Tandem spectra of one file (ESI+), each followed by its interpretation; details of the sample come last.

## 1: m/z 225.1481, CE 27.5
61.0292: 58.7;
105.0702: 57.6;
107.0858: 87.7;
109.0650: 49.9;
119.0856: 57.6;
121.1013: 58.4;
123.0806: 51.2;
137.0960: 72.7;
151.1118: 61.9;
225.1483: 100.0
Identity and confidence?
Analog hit: Walleminone | C=C1CC(O)C(O)C(C)C(=O)CC2C1CC2(C)C | [M+H]+ | delta -28.0313 | -C2H4. That gives C13H20O3 ([M+H]+). Treat the relationship as a lead only.
Peaks: 225.1483 = C13H21O3+ precursor; 151.1118 = C10H15O+ (C3H6O2 lost); 137.0960 = C9H13O+ (C4H8O2 lost); 123.0806 = C8H11O+ (C5H10O2 lost); 121.1013 = C9H13+ (C4H8O3 lost); 119.0856 = C9H11+ (C4H10O3 lost); 109.0650 = C7H9O+ (C6H12O2 lost); 107.0858 = C8H11+ (C5H10O3 lost); 105.0702 = C8H9+ (C5H12O3 lost)

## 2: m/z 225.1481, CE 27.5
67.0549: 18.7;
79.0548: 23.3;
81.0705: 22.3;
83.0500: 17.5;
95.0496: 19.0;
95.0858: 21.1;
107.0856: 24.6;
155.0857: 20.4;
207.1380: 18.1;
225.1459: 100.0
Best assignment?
No annotation.

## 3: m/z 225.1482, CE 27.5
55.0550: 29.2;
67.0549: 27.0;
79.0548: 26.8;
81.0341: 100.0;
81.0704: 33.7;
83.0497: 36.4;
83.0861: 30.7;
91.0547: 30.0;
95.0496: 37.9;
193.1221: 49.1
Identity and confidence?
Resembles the [M+H]+ spectrum of FA 18:4;O (m/z 293.2111); the precursor differs by -C5H8. Ion C13H21O3+, neutral C13H20O3. Treat the relationship as a lead only.
Peaks: 95.0496 = C6H7O+ (C7H14O2 lost); 91.0547 = C7H7+ (C6H14O3 lost); 83.0861 = C6H11+ (C7H10O3 lost); 83.0497 = C5H7O+ (C8H14O2 lost); 81.0704 = C6H9+ (C7H12O3 lost); 81.0341 = C5H5O+ (C8H16O2 lost); 79.0548 = C6H7+ (C7H14O3 lost); 67.0549 = C5H7+ (C8H14O3 lost); 55.0550 = C4H7+ (C9H14O3 lost)

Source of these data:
Organism listed for the study: Catalpa ovata
Mass spectrometer: Q Exactive
Title: Reference metabolome of Catalpa ovata, several tissues, redundant spectra removed
